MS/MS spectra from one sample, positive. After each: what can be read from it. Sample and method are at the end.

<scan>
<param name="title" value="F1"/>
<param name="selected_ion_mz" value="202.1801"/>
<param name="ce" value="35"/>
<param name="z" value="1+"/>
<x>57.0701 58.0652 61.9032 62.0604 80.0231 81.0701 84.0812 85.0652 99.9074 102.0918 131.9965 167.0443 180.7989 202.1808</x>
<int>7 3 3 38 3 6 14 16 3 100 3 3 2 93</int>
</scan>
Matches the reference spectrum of 4-Hydroxy-1-(2-hydroxyethyl)-2,2,6,6-tetramethylpiperidine. Formula C11H23NO2, ion [M+H]+, structure CC1(C)CC(O)CC(C)(C)N1CCO. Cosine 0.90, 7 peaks. Eluted at 3.9 min.
Fragment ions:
- 202.1808 = C11H24NO2+ (precursor)
- 102.0918 = C5H12NO+
- 85.0652 = C5H9O+
- 84.0812 = C5H10N+ tetrahydropyridinium (piperidine type)
- 81.0701 = C6H9+
- 62.0604 = C2H8NO+
- 58.0652 = C3H8N+
- 57.0701 = C4H9+

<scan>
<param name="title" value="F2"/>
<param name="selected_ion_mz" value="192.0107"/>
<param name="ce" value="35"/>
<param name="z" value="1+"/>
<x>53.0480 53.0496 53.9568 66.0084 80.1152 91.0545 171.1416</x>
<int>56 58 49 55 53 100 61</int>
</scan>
No confident match or formula. Eluted at 3.9 min.

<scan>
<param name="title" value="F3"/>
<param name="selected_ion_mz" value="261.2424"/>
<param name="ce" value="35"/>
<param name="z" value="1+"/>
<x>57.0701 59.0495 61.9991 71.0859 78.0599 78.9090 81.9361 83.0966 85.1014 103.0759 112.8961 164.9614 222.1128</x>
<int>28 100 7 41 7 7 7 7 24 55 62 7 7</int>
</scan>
Likely formula C15H32O3 ([M+H]+, ion C15H33O3+). Class: Organooxygen compounds. Eluted at 3.9 min.
Possible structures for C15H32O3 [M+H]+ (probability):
- 1-[2-(2-methoxyethoxy)ethoxy]decane, CCCCCCCCCCOCCOCCOC (0.45)
- not listed (0.55)
Fragment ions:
- 103.0759 = C5H11O2+
- 85.1014 = C6H13+
- 71.0859 = C5H11+
- 59.0495 = C3H7O+
- 57.0701 = C4H9+

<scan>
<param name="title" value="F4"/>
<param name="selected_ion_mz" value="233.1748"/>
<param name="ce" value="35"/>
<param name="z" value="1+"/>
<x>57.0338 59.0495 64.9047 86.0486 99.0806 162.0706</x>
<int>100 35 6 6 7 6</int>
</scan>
Ion formula C12H25O4+; adduct and structure open. Eluted at 3.9 min.
Possible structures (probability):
- C=CCOCC(C)OCC(C)OCC(C)O as [M+H]+ (0.15)
- Tetrapropylene glycol, CC(O)COC(C)COC(C)COC(C)CO as [M+H-H2O]+ (0.05)
- not listed (0.80)
Fragment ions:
- 99.0806 = C6H11O+
- 59.0495 = C3H7O+
- 57.0338 = C3H5O+

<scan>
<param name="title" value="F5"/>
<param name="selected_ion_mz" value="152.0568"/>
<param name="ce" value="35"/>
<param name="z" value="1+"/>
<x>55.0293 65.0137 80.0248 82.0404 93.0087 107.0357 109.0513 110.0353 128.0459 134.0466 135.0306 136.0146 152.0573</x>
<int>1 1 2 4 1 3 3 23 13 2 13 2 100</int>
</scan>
Level 2: guanine | C5H5N5O | [M+H]+ | [nH]1c(N)nc2nc[nH]c2c1=O. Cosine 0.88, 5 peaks. Eluted at 3.9 min.
Fragment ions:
- 152.0573 = C5H6N5O+ (precursor)
- 135.0306 = C5H3N4O+ loss of NH3
- 134.0466 = C5H4N5+ loss of H2O
- 110.0353 = C4H4N3O+ loss of CH2N2
- 109.0513 = C4H5N4+ loss of HNCO

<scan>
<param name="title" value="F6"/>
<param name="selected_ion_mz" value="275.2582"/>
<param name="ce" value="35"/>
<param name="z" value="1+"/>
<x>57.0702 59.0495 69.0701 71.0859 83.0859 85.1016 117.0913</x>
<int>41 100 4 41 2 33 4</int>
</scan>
Likely formula C16H34O3 ([M+H]+, ion C16H35O3+). Eluted at 3.9 min.
Possible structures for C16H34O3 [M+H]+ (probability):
- 1-(1-decoxypropan-2-yloxy)propan-2-ol, CCCCCCCCCCOCC(C)OCC(C)O (0.11)
- CC(C)CCCC(C)CCOCC(C)OCC(C)O (in silico) (0.08)
- not listed (0.81)
Fragment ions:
- 85.1016 = C6H13+
- 71.0859 = C5H11+
- 59.0495 = C3H7O+
- 57.0702 = C4H9+

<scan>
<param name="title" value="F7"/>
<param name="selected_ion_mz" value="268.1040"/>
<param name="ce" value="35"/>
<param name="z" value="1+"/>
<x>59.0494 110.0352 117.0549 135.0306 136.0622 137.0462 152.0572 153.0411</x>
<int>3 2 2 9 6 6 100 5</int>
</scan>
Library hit: 2'-Deoxyguanosine; C10H13N5O4; [M+H]+; N=c1nc(O)c2ncn(C3CC(O)C(CO)O3)c2[nH]1. Belongs to Nucleosides, nucleotides, and analogues / Purine nucleosides. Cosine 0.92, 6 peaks. Eluted at 3.9 min.
Fragment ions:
- 153.0411 = C5H5N4O2+
- 152.0572 = C5H6N5O+ (piece *n1cnc2c(O)nc(=N)[nH]c21)
- 135.0306 = C5H3N4O+
- 117.0549 = C5H9O3+ (piece *C1CC(O)C(CO)O1)
- 110.0352 = C4H4N3O+

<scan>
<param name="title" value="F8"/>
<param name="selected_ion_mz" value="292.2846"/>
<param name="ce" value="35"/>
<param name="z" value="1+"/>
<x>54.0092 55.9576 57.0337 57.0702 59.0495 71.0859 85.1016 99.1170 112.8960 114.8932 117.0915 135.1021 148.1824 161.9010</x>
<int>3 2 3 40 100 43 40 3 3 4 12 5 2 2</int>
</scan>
Likely formula C16H34O3 ([M+NH4]+, ion C16H38NO3+). Eluted at 3.9 min.
Fragment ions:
- 135.1021 = C6H15O3+
- 117.0915 = C6H13O2+
- 85.1016 = C6H13+
- 71.0859 = C5H11+
- 59.0495 = C3H7O+
- 57.0702 = C4H9+

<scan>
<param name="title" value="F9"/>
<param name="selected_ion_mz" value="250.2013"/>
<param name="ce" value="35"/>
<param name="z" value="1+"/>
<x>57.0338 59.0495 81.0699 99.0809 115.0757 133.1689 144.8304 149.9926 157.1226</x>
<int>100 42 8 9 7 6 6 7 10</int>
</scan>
Tentative composition C12H28NO4+. Eluted at 3.9 min.
Fragment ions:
- 157.1226 = C9H17O2+ loss of C3H11NO2
- 115.0757 = C6H11O2+
- 99.0809 = C6H11O+
- 81.0699 = C6H9+
- 59.0495 = C3H7O+
- 57.0338 = C3H5O+

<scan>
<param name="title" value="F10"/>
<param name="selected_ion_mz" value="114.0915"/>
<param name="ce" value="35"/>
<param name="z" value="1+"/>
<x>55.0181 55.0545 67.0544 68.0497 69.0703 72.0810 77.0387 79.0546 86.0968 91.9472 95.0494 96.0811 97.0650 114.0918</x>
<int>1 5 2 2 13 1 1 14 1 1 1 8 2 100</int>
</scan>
Ion formula C6H12NO+; adduct and structure open. Eluted at 4.0 min.
Fragment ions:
- 114.0918 = C6H12NO+ (precursor)
- 97.0650 = C6H9O+ loss of NH3
- 96.0811 = C6H10N+ loss of H2O
- 86.0968 = C5H12N+ loss of CO
- 79.0546 = C6H7+ loss of H2O + NH3
- 72.0810 = C4H10N+ loss of C2H2O
- 69.0703 = C5H9+ loss of CH3NO
- 68.0497 = C4H6N+ loss of C2H6O
- 67.0544 = C5H7+ loss of CH5NO
- 55.0545 = C4H7+ loss of C2H5NO
- 55.0181 = C3H3O+ loss of C3H9N

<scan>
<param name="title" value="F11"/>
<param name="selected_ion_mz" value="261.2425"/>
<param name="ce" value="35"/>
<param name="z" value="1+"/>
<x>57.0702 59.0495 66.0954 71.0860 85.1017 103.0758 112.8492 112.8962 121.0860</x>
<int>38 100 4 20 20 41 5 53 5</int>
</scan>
Likely formula C15H32O3 ([M+H]+, ion C15H33O3+). Class: Organooxygen compounds. Eluted at 4.0 min.
Possible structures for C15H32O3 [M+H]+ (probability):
- 1-[2-(2-methoxyethoxy)ethoxy]decane, CCCCCCCCCCOCCOCCOC (0.45)
- not listed (0.55)
Fragment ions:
- 121.0860 = C5H13O3+
- 103.0758 = C5H11O2+
- 85.1017 = C6H13+
- 71.0860 = C5H11+
- 59.0495 = C3H7O+
- 57.0702 = C4H9+

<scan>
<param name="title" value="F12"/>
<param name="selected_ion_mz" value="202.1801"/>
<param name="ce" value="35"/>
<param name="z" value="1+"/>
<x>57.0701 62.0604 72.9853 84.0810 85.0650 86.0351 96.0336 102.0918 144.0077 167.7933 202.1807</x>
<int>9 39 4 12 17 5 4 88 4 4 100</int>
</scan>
Level 2: 4-Hydroxy-1-(2-hydroxyethyl)-2,2,6,6-tetramethylpiperidine | C11H23NO2 | [M+H]+ | CC1(C)CC(O)CC(C)(C)N1CCO. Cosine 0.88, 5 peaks. Eluted at 4.0 min.
Fragment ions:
- 202.1807 = C11H24NO2+ (precursor)
- 102.0918 = C5H12NO+
- 85.0650 = C5H9O+
- 84.0810 = C5H10N+ tetrahydropyridinium (piperidine type)
- 62.0604 = C2H8NO+
- 57.0701 = C4H9+

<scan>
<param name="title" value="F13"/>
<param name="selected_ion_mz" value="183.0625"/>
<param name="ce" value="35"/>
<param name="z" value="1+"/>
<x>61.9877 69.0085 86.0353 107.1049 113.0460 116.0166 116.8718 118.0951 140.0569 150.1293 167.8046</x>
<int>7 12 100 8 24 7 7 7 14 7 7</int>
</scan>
Likely formula C5H6N6O2 ([M+H]+, ion C5H7N6O2+). Eluted at 4.0 min.
Fragment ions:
- 69.0085 = C2HN2O+

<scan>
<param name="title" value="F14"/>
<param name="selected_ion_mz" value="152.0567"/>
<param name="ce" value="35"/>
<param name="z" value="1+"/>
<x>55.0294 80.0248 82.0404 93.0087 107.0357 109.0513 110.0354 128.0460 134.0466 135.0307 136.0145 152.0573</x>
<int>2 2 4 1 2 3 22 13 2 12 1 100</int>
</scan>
[M+H]+, C5H5N5O, Nc1nc2nc[nH]c2c(=O)[nH]1, guanine [level 2]. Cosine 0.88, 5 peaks. Eluted at 4.0 min.
Fragment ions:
- 152.0573 = C5H6N5O+ (precursor)
- 135.0307 = C5H3N4O+ loss of NH3
- 134.0466 = C5H4N5+ loss of H2O
- 110.0354 = C4H4N3O+ loss of CH2N2
- 109.0513 = C4H5N4+ loss of HNCO

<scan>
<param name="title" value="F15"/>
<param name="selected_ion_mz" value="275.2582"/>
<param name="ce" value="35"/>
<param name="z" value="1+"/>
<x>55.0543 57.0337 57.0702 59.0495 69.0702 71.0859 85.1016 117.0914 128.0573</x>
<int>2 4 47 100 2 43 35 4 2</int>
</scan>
Likely formula C16H34O3 ([M+H]+, ion C16H35O3+). Eluted at 4.0 min.
Possible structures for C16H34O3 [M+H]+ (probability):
- 1-(1-decoxypropan-2-yloxy)propan-2-ol, CCCCCCCCCCOCC(C)OCC(C)O (0.11)
- CC(C)CCCC(C)CCOCC(C)OCC(C)O (in silico) (0.08)
- not listed (0.81)
Fragment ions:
- 117.0914 = C6H13O2+
- 85.1016 = C6H13+
- 71.0859 = C5H11+
- 59.0495 = C3H7O+
- 57.0702 = C4H9+
- 57.0337 = C3H5O+

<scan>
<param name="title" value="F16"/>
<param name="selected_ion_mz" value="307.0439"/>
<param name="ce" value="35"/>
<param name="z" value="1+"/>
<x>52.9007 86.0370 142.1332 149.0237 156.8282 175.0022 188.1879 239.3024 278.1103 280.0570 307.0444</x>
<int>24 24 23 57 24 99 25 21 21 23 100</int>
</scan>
Ion formula C10H12KN4O5+; adduct and structure open. Another ion of the same compound would help confirm this. Eluted at 4.0 min.
Fragment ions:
- 307.0444 = C10H12KN4O5+ (precursor)
- 175.0022 = C5H4KN4O+

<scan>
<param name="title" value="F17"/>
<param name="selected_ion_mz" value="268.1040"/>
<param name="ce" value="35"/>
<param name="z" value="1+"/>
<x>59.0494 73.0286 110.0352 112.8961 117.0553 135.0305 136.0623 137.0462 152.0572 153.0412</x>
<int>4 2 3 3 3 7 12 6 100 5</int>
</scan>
Putatively 2'-Deoxyguanosine (C10H13N5O4, [M+H]+): C1C(O)C(CO)OC1n1cnc2c(O)nc(=N)[nH]c21. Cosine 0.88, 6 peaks. Eluted at 4.0 min.
Fragment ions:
- 153.0412 = C5H5N4O2+
- 152.0572 = C5H6N5O+ (piece *n1cnc2c(O)nc(=N)[nH]c21)
- 135.0305 = C5H3N4O+
- 117.0553 = C5H9O3+ (piece *C1CC(O)C(CO)O1)
- 110.0352 = C4H4N3O+
- 73.0286 = C3H5O2+

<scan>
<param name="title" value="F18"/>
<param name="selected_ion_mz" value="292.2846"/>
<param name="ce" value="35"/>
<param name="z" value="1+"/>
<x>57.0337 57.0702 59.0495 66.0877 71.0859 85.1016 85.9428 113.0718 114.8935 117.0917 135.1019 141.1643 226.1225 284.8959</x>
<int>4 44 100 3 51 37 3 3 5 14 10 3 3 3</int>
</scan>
Likely formula C16H34O3 ([M+NH4]+, ion C16H38NO3+). Eluted at 4.0 min.
Fragment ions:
- 135.1019 = C6H15O3+
- 117.0917 = C6H13O2+
- 85.1016 = C6H13+
- 71.0859 = C5H11+
- 59.0495 = C3H7O+
- 57.0702 = C4H9+
- 57.0337 = C3H5O+

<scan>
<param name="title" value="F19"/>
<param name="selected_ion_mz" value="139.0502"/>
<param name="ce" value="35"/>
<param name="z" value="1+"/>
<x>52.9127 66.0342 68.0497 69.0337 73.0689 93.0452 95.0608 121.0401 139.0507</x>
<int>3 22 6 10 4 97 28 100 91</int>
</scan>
C6H6N2O2, seen as [M+H]+. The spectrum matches Urocanic acid, O=C(O)C=Cc1cnc[nH]1 (MSI level 2). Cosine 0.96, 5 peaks. Eluted at 4.0 min.
Fragment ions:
- 139.0507 = C6H7N2O2+ (precursor)
- 121.0401 = C6H5N2O+ loss of H2O
- 95.0608 = C5H7N2+ loss of CO2
- 93.0452 = C5H5N2+ loss of CH2O2
- 68.0497 = C4H6N+ loss of C2HNO2
- 66.0342 = C4H4N+ loss of C2H3NO2

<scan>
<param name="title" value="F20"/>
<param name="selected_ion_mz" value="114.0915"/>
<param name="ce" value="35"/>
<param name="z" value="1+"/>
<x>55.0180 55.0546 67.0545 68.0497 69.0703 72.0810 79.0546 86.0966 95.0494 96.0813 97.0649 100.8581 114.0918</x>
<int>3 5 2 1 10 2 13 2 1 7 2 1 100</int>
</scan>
Ion formula C6H12NO+; adduct and structure open. Eluted at 4.0 min.
Fragment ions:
- 114.0918 = C6H12NO+ (precursor)
- 97.0649 = C6H9O+ loss of NH3
- 96.0813 = C6H10N+ loss of H2O
- 86.0966 = C5H12N+ loss of CO
- 79.0546 = C6H7+ loss of H2O + NH3
- 72.0810 = C4H10N+ loss of C2H2O
- 69.0703 = C5H9+ loss of CH3NO
- 68.0497 = C4H6N+ loss of C2H6O
- 67.0545 = C5H7+ loss of CH5NO
- 55.0546 = C4H7+ loss of C2H5NO
- 55.0180 = C3H3O+ loss of C3H9N

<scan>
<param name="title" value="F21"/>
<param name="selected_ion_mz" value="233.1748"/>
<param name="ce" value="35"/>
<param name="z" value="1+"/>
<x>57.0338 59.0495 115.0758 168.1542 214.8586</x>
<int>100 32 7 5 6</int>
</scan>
Likely formula C12H24O4 ([M+H]+, ion C12H25O4+). Eluted at 4.0 min.
Fragment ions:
- 115.0758 = C6H11O2+
- 59.0495 = C3H7O+
- 57.0338 = C3H5O+

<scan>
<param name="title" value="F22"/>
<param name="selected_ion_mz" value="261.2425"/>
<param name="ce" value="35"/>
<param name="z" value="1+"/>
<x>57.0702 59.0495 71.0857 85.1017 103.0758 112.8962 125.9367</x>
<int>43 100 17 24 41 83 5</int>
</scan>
Likely formula C15H32O3 ([M+H]+, ion C15H33O3+). Eluted at 4.0 min.
Possible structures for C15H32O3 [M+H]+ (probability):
- 1-[2-(2-methoxyethoxy)ethoxy]decane, CCCCCCCCCCOCCOCCOC (0.45)
- not listed (0.55)
Fragment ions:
- 103.0758 = C5H11O2+
- 85.1017 = C6H13+
- 71.0857 = C5H11+
- 59.0495 = C3H7O+
- 57.0702 = C4H9+

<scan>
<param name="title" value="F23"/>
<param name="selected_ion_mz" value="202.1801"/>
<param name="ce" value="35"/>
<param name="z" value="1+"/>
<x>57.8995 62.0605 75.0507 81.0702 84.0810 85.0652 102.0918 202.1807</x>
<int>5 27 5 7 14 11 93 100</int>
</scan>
Neutral formula C11H23NO2 ([M+H]+); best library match 4-Hydroxy-1-(2-hydroxyethyl)-2,2,6,6-tetramethylpiperidine, SMILES CC1(C)CC(O)CC(C)(C)N1CCO. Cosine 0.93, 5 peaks. Eluted at 4.0 min.
Fragment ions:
- 202.1807 = C11H24NO2+ (precursor)
- 102.0918 = C5H12NO+
- 85.0652 = C5H9O+
- 84.0810 = C5H10N+ tetrahydropyridinium (piperidine type)
- 81.0702 = C6H9+
- 62.0605 = C2H8NO+

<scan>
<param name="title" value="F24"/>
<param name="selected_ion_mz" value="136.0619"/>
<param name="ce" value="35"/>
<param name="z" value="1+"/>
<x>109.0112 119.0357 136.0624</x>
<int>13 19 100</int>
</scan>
Ion formula C5H6N5+; adduct and structure open. Eluted at 4.1 min.
Fragment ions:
- 136.0624 = C5H6N5+ (precursor)
- 119.0357 = C5H3N4+ loss of NH3

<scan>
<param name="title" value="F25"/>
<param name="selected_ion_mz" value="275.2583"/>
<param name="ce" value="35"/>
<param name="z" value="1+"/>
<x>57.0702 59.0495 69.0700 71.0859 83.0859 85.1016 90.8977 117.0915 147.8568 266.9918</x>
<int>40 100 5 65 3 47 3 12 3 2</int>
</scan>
Likely formula C16H34O3 ([M+H]+, ion C16H35O3+). Eluted at 4.1 min.
Possible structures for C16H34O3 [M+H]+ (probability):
- 1-(1-decoxypropan-2-yloxy)propan-2-ol, CCCCCCCCCCOCC(C)OCC(C)O (0.11)
- CC(C)CCCC(C)CCOCC(C)OCC(C)O (in silico) (0.08)
- not listed (0.81)
Fragment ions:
- 117.0915 = C6H13O2+
- 85.1016 = C6H13+
- 71.0859 = C5H11+
- 69.0700 = C5H9+
- 59.0495 = C3H7O+
- 57.0702 = C4H9+

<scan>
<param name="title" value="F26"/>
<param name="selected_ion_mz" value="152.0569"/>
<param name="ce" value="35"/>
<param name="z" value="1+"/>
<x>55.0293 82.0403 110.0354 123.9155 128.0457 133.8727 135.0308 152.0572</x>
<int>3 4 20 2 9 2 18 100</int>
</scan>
Ion formula C5H6N5O+; adduct and structure open. Class: Imidazopyrimidines. Eluted at 4.1 min.
Fragment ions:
- 152.0572 = C5H6N5O+ (precursor)
- 135.0308 = C5H3N4O+ loss of NH3
- 110.0354 = C4H4N3O+ loss of CH2N2
- 82.0403 = C3H4N3+ loss of C2H2N2O
- 55.0293 = C2H3N2+ loss of C3H3N3O

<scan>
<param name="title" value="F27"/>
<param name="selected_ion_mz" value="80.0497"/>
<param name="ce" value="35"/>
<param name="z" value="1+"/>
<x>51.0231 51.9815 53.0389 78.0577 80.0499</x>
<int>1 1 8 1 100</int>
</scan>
Ion formula C5H6N+; adduct and structure open. Eluted at 4.1 min.
Fragment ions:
- 80.0499 = C5H6N+ (precursor)
- 53.0389 = C4H5+ loss of HCN
- 51.0231 = C4H3+ loss of CH3N

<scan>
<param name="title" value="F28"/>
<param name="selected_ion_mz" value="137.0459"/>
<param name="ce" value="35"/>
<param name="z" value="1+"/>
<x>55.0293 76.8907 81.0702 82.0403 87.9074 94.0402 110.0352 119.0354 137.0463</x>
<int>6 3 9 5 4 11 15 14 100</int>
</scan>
Ion formula C5H5N4O+; adduct and structure open. Class: Imidazopyrimidines. May be an in-source fragment. Eluted at 4.1 min.
Fragment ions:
- 137.0463 = C5H5N4O+ (precursor)
- 119.0354 = C5H3N4+ loss of H2O
- 110.0352 = C4H4N3O+ loss of HCN
- 94.0402 = C4H4N3+ loss of HNCO
- 82.0403 = C3H4N3+ loss of C2HNO
- 55.0293 = C2H3N2+ loss of C3H2N2O

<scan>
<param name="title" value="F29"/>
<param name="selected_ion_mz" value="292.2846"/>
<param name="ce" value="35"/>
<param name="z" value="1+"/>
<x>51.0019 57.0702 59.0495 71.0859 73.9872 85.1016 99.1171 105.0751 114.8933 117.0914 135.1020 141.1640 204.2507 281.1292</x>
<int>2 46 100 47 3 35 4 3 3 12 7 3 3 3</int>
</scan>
Likely formula C16H34O3 ([M+NH4]+, ion C16H38NO3+). Eluted at 4.1 min.
Fragment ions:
- 135.1020 = C6H15O3+
- 117.0914 = C6H13O2+
- 85.1016 = C6H13+
- 71.0859 = C5H11+
- 59.0495 = C3H7O+
- 57.0702 = C4H9+

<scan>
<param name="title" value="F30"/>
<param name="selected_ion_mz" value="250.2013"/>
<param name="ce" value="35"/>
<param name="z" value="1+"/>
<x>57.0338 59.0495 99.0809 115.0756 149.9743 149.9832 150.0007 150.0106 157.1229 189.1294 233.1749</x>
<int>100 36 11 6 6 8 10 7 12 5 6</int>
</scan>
Tentative composition C12H28NO4+. Eluted at 4.1 min.
Possible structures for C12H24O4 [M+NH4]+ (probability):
- C=CCOCC(C)OCC(C)OCC(C)O (0.31)
- 2-[2-(2-prop-2-enoxypropoxy)propoxy]propan-1-ol, C=CCOC(C)COC(C)COC(C)CO (0.05)
- not listed (0.64)
Fragment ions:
- 233.1749 = C12H25O4+ loss of NH3
- 157.1229 = C9H17O2+ loss of C3H11NO2
- 115.0756 = C6H11O2+
- 99.0809 = C6H11O+
- 59.0495 = C3H7O+
- 57.0338 = C3H5O+

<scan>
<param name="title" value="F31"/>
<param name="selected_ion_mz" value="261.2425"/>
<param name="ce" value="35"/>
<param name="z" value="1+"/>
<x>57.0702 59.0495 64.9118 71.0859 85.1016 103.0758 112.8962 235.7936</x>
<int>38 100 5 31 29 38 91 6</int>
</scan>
Likely formula C15H32O3 ([M+H]+, ion C15H33O3+). Class: Organooxygen compounds. Eluted at 4.1 min.
Possible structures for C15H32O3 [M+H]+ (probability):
- 1-[2-(2-methoxyethoxy)ethoxy]decane, CCCCCCCCCCOCCOCCOC (0.45)
- not listed (0.55)
Fragment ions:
- 103.0758 = C5H11O2+
- 85.1016 = C6H13+
- 71.0859 = C5H11+
- 59.0495 = C3H7O+
- 57.0702 = C4H9+

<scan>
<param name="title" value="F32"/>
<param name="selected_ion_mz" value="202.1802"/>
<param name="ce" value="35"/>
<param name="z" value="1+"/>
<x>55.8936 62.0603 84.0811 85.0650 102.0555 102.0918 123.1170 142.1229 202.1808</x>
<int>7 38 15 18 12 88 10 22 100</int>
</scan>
[M+H]+ of 4-Hydroxy-1-(2-hydroxyethyl)-2,2,6,6-tetramethylpiperidine (C11H23NO2); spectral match. CC1(C)CC(O)CC(C)(C)N1CCO. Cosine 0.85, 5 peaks. Eluted at 4.1 min.
Fragment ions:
- 202.1808 = C11H24NO2+ (precursor)
- 123.1170 = C9H15+ loss of C2H9NO2
- 102.0918 = C5H12NO+
- 85.0650 = C5H9O+
- 84.0811 = C5H10N+ tetrahydropyridinium (piperidine type)
- 62.0603 = C2H8NO+

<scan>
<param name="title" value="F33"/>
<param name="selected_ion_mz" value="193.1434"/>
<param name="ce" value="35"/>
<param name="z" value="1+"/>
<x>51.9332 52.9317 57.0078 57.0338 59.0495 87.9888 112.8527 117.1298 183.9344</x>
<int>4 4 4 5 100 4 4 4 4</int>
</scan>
Ion formula C9H21O4+; adduct and structure open. Eluted at 4.2 min.
Possible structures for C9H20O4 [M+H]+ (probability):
- 2-[2-(2-hydroxypropoxy)propoxy]propan-1-ol, CC(O)COC(C)COC(C)CO (0.26)
- 2-[2-(3-hydroxypropoxy)propoxy]propan-1-ol, CC(CO)OCC(C)OCCCO (0.07)
- CC(CO)OCCCOCCCO (in silico) (0.04)
- not listed (0.63)
Fragment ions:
- 59.0495 = C3H7O+
- 57.0338 = C3H5O+

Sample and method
Organism or sample type: Vibrio cholerae
Acquired on: Thermo Fusion Orbitrap
Run details: strain: N16961 background; method: hilic pos; material: bacterial cells
Study: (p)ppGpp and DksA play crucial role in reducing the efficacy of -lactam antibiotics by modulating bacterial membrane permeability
